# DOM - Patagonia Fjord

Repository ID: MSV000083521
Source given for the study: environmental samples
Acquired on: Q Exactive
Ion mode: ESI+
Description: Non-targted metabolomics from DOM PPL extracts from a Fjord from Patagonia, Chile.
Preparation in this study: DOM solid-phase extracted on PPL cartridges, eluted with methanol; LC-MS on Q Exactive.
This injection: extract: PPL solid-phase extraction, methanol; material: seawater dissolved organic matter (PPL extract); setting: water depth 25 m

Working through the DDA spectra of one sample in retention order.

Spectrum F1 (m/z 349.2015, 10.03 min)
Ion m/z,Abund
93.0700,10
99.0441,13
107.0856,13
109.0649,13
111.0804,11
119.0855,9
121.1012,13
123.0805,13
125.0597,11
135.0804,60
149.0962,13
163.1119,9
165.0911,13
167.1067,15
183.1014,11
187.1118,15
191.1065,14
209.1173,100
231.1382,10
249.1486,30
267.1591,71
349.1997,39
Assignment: Ion formula C20H29O5+; adduct and structure open.
Peak formulas, by exact mass: 93.0700 = C7H9+; 99.0441 = C5H7O2+; 107.0856 = C8H11+; 109.0649 = C7H9O+; 111.0804 = C7H11O+; 119.0855 = C9H11+; 125.0597 = C7H9O2+; 163.1119 = C11H15O+; 165.0911 = C10H13O2+; 167.1067 = C10H15O2+; 183.1014 = C10H15O3+; 187.1118 = C13H15O+; 191.1065 = C12H15O2+; 209.1173 = C12H17O3+; 231.1382 = C15H19O2+; 249.1486 = C15H21O3+; 267.1591 = C15H23O4+ (C5H6O lost); 349.1997 = precursor

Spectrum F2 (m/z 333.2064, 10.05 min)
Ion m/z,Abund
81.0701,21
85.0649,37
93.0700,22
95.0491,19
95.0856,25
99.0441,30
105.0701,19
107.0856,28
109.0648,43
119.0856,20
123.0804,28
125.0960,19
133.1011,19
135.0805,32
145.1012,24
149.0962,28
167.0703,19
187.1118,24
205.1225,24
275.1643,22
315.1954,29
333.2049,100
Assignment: Ion formula C20H29O4+; adduct and structure open.
Peak formulas, by exact mass: 81.0701 = C6H9+; 85.0649 = C5H9O+; 93.0700 = C7H9+; 95.0491 = C6H7O+; 95.0856 = C7H11+; 99.0441 = C5H7O2+; 105.0701 = C8H9+; 107.0856 = C8H11+; 109.0648 = C7H9O+; 119.0856 = C9H11+; 125.0960 = C8H13O+; 145.1012 = C11H13+; 167.0703 = C9H11O3+; 187.1118 = C13H15O+; 205.1225 = C13H17O2+; 275.1643 = C17H23O3+ (C3H6O lost); 315.1954 = C20H27O3+ (H2O lost); 333.2049 = precursor

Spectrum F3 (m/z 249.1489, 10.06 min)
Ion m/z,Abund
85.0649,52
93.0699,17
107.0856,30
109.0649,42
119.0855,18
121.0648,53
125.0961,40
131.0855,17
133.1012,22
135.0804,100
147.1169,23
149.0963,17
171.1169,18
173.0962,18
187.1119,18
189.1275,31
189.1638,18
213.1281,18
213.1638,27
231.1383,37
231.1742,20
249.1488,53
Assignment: Ion formula C15H21O3+; adduct and structure open.
Peak formulas, by exact mass: 85.0649 = C5H9O+; 93.0699 = C7H9+; 107.0856 = C8H11+; 109.0649 = C7H9O+; 119.0855 = C9H11+; 121.0648 = C8H9O+; 125.0961 = C8H13O+; 131.0855 = C10H11+; 147.1169 = C11H15+; 171.1169 = C13H15+ (C2H6O3 lost); 173.0962 = C12H13O+ (C3H8O2 lost); 187.1119 = C13H15O+ (C2H6O2 lost); 189.1275 = C13H17O+ (C2H4O2 lost); 213.1281 = C15H17O+ (2 H2O lost); 231.1383 = C15H19O2+ (H2O lost); 249.1488 = precursor

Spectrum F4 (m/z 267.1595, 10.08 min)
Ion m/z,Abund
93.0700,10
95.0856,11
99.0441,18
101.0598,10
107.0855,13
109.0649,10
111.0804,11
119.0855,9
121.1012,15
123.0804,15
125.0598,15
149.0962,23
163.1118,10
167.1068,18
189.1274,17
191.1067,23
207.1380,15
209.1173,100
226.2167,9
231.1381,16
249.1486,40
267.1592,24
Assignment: Ion formula C15H23O4+; adduct and structure open.
Peak formulas, by exact mass: 93.0700 = C7H9+; 95.0856 = C7H11+; 99.0441 = C5H7O2+; 101.0598 = C5H9O2+; 107.0855 = C8H11+; 109.0649 = C7H9O+; 111.0804 = C7H11O+; 119.0855 = C9H11+; 125.0598 = C7H9O2+; 163.1118 = C11H15O+; 167.1068 = C10H15O2+; 189.1274 = C13H17O+ (C2H6O3 lost); 191.1067 = C12H15O2+ (C3H8O2 lost); 207.1380 = C13H19O2+ (C2H4O2 lost); 209.1173 = C12H17O3+ (C3H6O lost); 231.1381 = C15H19O2+ (2 H2O lost); 249.1486 = C15H21O3+ (H2O lost); 267.1592 = precursor

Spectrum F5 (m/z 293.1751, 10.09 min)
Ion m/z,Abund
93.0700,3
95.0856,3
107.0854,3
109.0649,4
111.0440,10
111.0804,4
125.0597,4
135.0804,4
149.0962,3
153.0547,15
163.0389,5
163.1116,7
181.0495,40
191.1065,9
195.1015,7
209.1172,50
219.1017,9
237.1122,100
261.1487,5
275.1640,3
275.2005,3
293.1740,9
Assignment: Ion C17H25O4+, likely [M+H]+ of C17H24O4; structure open.
Peak formulas, by exact mass: 109.0649 = C7H9O+; 111.0440 = C6H7O2+; 153.0547 = C8H9O3+; 163.0389 = C9H7O3+; 163.1116 = C11H15O+; 181.0495 = C9H9O4+; 191.1065 = C12H15O2+; 195.1015 = C11H15O3+ (C6H10O lost); 209.1172 = C12H17O3+ (C5H8O lost); 219.1017 = C13H15O3+ (C4H10O lost); 237.1122 = C13H17O4+ (C4H8 lost); 261.1487 = C16H21O3+ (CH4O lost); 293.1740 = precursor

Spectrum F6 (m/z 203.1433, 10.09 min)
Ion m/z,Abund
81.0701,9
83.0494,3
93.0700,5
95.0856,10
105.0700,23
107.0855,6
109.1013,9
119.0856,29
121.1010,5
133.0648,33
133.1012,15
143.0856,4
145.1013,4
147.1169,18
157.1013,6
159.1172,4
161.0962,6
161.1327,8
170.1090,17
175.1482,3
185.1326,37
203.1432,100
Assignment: Ion formula C14H19O+; adduct and structure open.
Peak formulas, by exact mass: 81.0701 = C6H9+; 83.0494 = C5H7O+; 93.0700 = C7H9+; 95.0856 = C7H11+; 105.0700 = C8H9+ (C6H10O lost); 107.0855 = C8H11+ (C6H8O lost); 109.1013 = C8H13+ (C6H6O lost); 119.0856 = C9H11+ (C5H8O lost); 133.0648 = C9H9O+ (C5H10 lost); 143.0856 = C11H11+ (C3H8O lost); 145.1013 = C11H13+ (C3H6O lost); 147.1169 = C11H15+ (C3H4O lost); 157.1013 = C12H13+ (C2H6O lost); 159.1172 = C12H15+ (C2H4O lost); 161.0962 = C11H13O+ (C3H6 lost); 161.1327 = C12H17+ (C2H2O lost); 170.1090 = C13H14+•; 175.1482 = C13H19+ (CO lost); 185.1326 = C14H17+ (H2O lost); 203.1432 = precursor

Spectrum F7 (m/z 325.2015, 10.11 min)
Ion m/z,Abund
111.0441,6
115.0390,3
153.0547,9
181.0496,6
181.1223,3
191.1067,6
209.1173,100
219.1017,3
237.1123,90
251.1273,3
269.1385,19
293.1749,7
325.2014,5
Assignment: Best ion formula, uncertain: C18H29O5+.
Peak formulas, by exact mass: 111.0441 = C6H7O2+; 153.0547 = C8H9O3+; 181.0496 = C9H9O4+; 191.1067 = C12H15O2+; 209.1173 = C12H17O3+; 237.1123 = C13H17O4+ (C5H12O lost); 269.1385 = C14H21O5+ (C4H8 lost); 293.1749 = C17H25O4+ (CH4O lost); 325.2014 = precursor

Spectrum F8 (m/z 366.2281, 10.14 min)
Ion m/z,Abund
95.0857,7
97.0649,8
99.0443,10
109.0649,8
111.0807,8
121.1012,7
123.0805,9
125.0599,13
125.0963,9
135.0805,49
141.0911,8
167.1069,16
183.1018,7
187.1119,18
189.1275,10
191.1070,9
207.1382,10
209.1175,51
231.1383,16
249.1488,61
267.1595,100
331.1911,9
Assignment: Ion formula C20H32NO5+; adduct and structure open.
Peak formulas, by exact mass: 95.0857 = C7H11+; 97.0649 = C6H9O+; 99.0443 = C5H7O2+; 109.0649 = C7H9O+; 111.0807 = C7H11O+; 125.0599 = C7H9O2+; 125.0963 = C8H13O+; 141.0911 = C8H13O2+; 167.1069 = C10H15O2+; 183.1018 = C10H15O3+; 187.1119 = C13H15O+; 189.1275 = C13H17O+; 191.1070 = C12H15O2+; 207.1382 = C13H19O2+; 209.1175 = C12H17O3+; 231.1383 = C15H19O2+; 249.1488 = C15H21O3+; 267.1595 = C15H23O4+ (C5H9NO lost); 331.1911 = C20H27O4+ (H2O + NH3 lost)

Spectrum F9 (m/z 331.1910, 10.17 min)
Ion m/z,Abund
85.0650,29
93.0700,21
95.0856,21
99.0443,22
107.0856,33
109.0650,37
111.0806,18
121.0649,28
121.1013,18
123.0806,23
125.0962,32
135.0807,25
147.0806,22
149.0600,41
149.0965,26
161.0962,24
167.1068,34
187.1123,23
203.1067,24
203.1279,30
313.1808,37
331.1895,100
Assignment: Ion formula C20H27O4+; adduct and structure open.
Peak formulas, by exact mass: 85.0650 = C5H9O+; 93.0700 = C7H9+; 95.0856 = C7H11+; 99.0443 = C5H7O2+; 107.0856 = C8H11+; 109.0650 = C7H9O+; 111.0806 = C7H11O+; 121.0649 = C8H9O+; 125.0962 = C8H13O+; 147.0806 = C10H11O+; 149.0600 = C9H9O2+; 161.0962 = C11H13O+; 167.1068 = C10H15O2+; 187.1123 = C13H15O+; 203.1067 = C13H15O2+; 203.1279 = C10H19O4+; 313.1808 = C20H25O3+ (H2O lost); 331.1895 = precursor

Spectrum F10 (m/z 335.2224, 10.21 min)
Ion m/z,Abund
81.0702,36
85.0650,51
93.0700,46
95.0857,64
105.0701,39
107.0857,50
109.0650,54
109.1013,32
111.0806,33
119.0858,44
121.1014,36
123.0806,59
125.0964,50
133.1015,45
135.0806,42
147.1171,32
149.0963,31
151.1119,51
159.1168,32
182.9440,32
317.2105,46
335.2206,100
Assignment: Ion formula C20H31O4+; adduct and structure open.
Peak formulas, by exact mass: 81.0702 = C6H9+; 85.0650 = C5H9O+; 93.0700 = C7H9+; 95.0857 = C7H11+; 105.0701 = C8H9+; 107.0857 = C8H11+; 109.0650 = C7H9O+; 109.1013 = C8H13+; 111.0806 = C7H11O+; 119.0858 = C9H11+; 125.0964 = C8H13O+; 147.1171 = C11H15+; 151.1119 = C10H15O+; 159.1168 = C12H15+; 317.2105 = C20H29O3+ (H2O lost); 335.2206 = precursor

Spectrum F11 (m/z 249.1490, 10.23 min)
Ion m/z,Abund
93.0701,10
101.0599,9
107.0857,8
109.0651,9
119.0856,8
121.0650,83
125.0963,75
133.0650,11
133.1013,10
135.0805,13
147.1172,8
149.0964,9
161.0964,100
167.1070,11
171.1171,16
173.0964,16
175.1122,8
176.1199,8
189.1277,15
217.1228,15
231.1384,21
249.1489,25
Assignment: Ion formula C15H21O3+; adduct and structure open.
Peak formulas, by exact mass: 93.0701 = C7H9+; 101.0599 = C5H9O2+; 107.0857 = C8H11+; 109.0651 = C7H9O+; 119.0856 = C9H11+; 121.0650 = C8H9O+; 125.0963 = C8H13O+; 133.0650 = C9H9O+; 147.1172 = C11H15+; 161.0964 = C11H13O+ (C4H8O2 lost); 167.1070 = C10H15O2+ (C5H6O lost); 171.1171 = C13H15+ (C2H6O3 lost); 173.0964 = C12H13O+ (C3H8O2 lost); 175.1122 = C12H15O+ (C3H6O2 lost); 189.1277 = C13H17O+ (C2H4O2 lost); 217.1228 = C14H17O2+ (CH4O lost); 231.1384 = C15H19O2+ (H2O lost); 249.1489 = precursor

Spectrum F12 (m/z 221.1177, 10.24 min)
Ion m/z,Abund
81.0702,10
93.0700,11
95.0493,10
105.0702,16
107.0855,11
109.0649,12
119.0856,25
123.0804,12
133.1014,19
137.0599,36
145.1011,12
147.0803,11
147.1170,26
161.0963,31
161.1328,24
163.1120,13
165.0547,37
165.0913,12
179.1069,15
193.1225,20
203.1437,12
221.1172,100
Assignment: Ion formula C13H17O3+; adduct and structure open.
Peak formulas, by exact mass: 81.0702 = C6H9+; 93.0700 = C7H9+; 95.0493 = C6H7O+; 105.0702 = C8H9+; 107.0855 = C8H11+; 109.0649 = C7H9O+; 119.0856 = C9H11+; 137.0599 = C8H9O2+ (C5H8O lost); 145.1011 = C11H13+ (C2H4O3 lost); 147.0803 = C10H11O+ (C3H6O2 lost); 147.1170 = C11H15+ (C2H2O3 lost); 161.0963 = C11H13O+ (C2H4O2 lost); 163.1120 = C11H15O+ (C2H2O2 lost); 165.0547 = C9H9O3+ (C4H8 lost); 165.0913 = C10H13O2+ (C3H4O lost); 179.1069 = C11H15O2+ (C2H2O lost); 193.1225 = C12H17O2+ (CO lost); 221.1172 = precursor

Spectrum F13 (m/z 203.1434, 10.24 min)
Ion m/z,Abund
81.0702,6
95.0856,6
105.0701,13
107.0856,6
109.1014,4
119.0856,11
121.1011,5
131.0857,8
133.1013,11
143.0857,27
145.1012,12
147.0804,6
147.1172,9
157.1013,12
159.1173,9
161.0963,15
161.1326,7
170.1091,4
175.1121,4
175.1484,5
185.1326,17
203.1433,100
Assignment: Ion formula C14H19O+; adduct and structure open.
Peak formulas, by exact mass: 81.0702 = C6H9+; 95.0856 = C7H11+; 105.0701 = C8H9+ (C6H10O lost); 107.0856 = C8H11+ (C6H8O lost); 109.1014 = C8H13+ (C6H6O lost); 119.0856 = C9H11+ (C5H8O lost); 131.0857 = C10H11+ (C4H8O lost); 143.0857 = C11H11+ (C3H8O lost); 145.1012 = C11H13+ (C3H6O lost); 147.0804 = C10H11O+ (C4H8 lost); 147.1172 = C11H15+ (C3H4O lost); 157.1013 = C12H13+ (C2H6O lost); 159.1173 = C12H15+ (C2H4O lost); 161.0963 = C11H13O+ (C3H6 lost); 161.1326 = C12H17+ (C2H2O lost); 170.1091 = C13H14+•; 175.1121 = C12H15O+ (C2H4 lost); 175.1484 = C13H19+ (CO lost); 185.1326 = C14H17+ (H2O lost); 203.1433 = precursor

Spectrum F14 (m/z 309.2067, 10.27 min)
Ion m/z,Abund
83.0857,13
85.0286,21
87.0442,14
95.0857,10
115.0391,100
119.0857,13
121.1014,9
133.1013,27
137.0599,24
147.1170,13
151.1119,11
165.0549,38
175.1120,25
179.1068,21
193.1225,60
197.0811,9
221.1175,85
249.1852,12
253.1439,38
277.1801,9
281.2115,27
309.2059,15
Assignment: Ion formula C18H29O4+; adduct and structure open.
Peak formulas, by exact mass: 83.0857 = C6H11+; 85.0286 = C4H5O2+; 87.0442 = C4H7O2+; 95.0857 = C7H11+; 115.0391 = C5H7O3+; 119.0857 = C9H11+; 137.0599 = C8H9O2+; 147.1170 = C11H15+; 151.1119 = C10H15O+; 165.0549 = C9H9O3+; 175.1120 = C12H15O+; 179.1068 = C11H15O2+; 193.1225 = C12H17O2+; 197.0811 = C10H13O4+; 221.1175 = C13H17O3+ (C5H12O lost); 249.1852 = C16H25O2+ (C2H4O2 lost); 253.1439 = C14H21O4+ (C4H8 lost); 277.1801 = C17H25O3+ (CH4O lost); 281.2115 = C17H29O3+ (CO lost); 309.2059 = precursor

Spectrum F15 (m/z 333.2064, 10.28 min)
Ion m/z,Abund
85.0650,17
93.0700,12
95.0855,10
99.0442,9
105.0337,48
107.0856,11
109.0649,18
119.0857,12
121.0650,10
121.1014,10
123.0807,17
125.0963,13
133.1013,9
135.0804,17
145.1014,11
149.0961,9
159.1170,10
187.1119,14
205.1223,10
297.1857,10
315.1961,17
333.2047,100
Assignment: Ion formula C20H29O4+; adduct and structure open.
Peak formulas, by exact mass: 85.0650 = C5H9O+; 93.0700 = C7H9+; 95.0855 = C7H11+; 99.0442 = C5H7O2+; 105.0337 = C7H5O+; 107.0856 = C8H11+; 109.0649 = C7H9O+; 119.0857 = C9H11+; 121.0650 = C8H9O+; 125.0963 = C8H13O+; 145.1014 = C11H13+; 159.1170 = C12H15+; 187.1119 = C13H15O+; 205.1223 = C13H17O2+; 297.1857 = C20H25O2+ (2 H2O lost); 315.1961 = C20H27O3+ (H2O lost); 333.2047 = precursor

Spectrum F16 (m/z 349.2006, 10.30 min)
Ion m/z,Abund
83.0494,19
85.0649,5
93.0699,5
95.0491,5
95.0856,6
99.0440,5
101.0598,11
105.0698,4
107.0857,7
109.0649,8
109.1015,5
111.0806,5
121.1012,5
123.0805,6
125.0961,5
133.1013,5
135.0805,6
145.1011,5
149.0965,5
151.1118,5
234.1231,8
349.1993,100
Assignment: Ion formula C20H29O5+; adduct and structure open. This ion alone may not settle the call.
Peak formulas, by exact mass: 83.0494 = C5H7O+; 85.0649 = C5H9O+; 93.0699 = C7H9+; 95.0491 = C6H7O+; 95.0856 = C7H11+; 99.0440 = C5H7O2+; 101.0598 = C5H9O2+; 105.0698 = C8H9+; 107.0857 = C8H11+; 109.0649 = C7H9O+; 109.1015 = C8H13+; 111.0806 = C7H11O+; 125.0961 = C8H13O+; 145.1011 = C11H13+; 151.1118 = C10H15O+; 349.1993 = precursor

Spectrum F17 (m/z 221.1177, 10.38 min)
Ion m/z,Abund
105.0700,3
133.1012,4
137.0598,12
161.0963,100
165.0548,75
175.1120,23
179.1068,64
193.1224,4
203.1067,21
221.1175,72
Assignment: Ion formula C13H17O3+; adduct and structure open.
Peak formulas, by exact mass: 137.0598 = C8H9O2+ (C5H8O lost); 161.0963 = C11H13O+ (C2H4O2 lost); 165.0548 = C9H9O3+ (C4H8 lost); 175.1120 = C12H15O+ (CH2O2 lost); 179.1068 = C11H15O2+ (C2H2O lost); 193.1224 = C12H17O2+ (CO lost); 203.1067 = C13H15O2+ (H2O lost); 221.1175 = precursor

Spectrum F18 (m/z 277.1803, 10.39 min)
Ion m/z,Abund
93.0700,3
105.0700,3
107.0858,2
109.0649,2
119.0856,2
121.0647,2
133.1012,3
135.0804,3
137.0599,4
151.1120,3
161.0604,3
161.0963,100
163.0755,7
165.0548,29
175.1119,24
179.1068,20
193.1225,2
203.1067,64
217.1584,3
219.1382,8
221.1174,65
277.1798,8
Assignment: Ion formula C17H25O3+; adduct and structure open.
Peak formulas, by exact mass: 137.0599 = C8H9O2+; 161.0963 = C11H13O+; 163.0755 = C10H11O2+; 165.0548 = C9H9O3+; 175.1119 = C12H15O+; 179.1068 = C11H15O2+ (C6H10O lost); 203.1067 = C13H15O2+ (C4H10O lost); 219.1382 = C14H19O2+ (C3H6O lost); 221.1174 = C13H17O3+ (C4H8 lost); 277.1798 = precursor

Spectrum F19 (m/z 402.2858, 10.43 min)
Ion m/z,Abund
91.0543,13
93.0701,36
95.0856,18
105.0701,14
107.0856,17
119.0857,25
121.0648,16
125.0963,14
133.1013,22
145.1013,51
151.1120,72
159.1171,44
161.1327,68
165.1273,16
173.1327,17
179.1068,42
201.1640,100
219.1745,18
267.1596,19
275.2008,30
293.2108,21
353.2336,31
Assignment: Ion C21H40NO6+, likely [M+NH4]+ of C21H36O6; structure open.
Peak formulas, by exact mass: 91.0543 = C7H7+; 93.0701 = C7H9+; 95.0856 = C7H11+; 105.0701 = C8H9+; 107.0856 = C8H11+; 119.0857 = C9H11+; 121.0648 = C8H9O+; 125.0963 = C8H13O+; 145.1013 = C11H13+; 151.1120 = C10H15O+; 159.1171 = C12H15+; 161.1327 = C12H17+; 165.1273 = C11H17O+; 173.1327 = C13H17+; 179.1068 = C11H15O2+; 201.1640 = C15H21+; 219.1745 = C15H23O+; 275.2008 = C18H27O2+; 293.2108 = C18H29O3+

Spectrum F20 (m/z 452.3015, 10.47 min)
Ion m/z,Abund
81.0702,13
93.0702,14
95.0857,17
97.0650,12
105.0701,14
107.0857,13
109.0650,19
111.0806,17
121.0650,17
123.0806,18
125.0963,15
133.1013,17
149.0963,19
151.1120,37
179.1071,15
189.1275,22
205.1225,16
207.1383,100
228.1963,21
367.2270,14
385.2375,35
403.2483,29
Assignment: Ion formula C25H42NO6+; adduct and structure open.
Peak formulas, by exact mass: 81.0702 = C6H9+; 93.0702 = C7H9+; 95.0857 = C7H11+; 97.0650 = C6H9O+; 105.0701 = C8H9+; 107.0857 = C8H11+; 109.0650 = C7H9O+; 111.0806 = C7H11O+; 121.0650 = C8H9O+; 125.0963 = C8H13O+; 151.1120 = C10H15O+; 179.1071 = C11H15O2+; 189.1275 = C13H17O+; 205.1225 = C13H17O2+; 207.1383 = C13H19O2+; 228.1963 = C13H26NO2+; 367.2270 = C24H31O3+ (CH11NO3 lost); 385.2375 = C24H33O4+ (CH9NO2 lost); 403.2483 = C24H35O5+ (CH7NO lost)
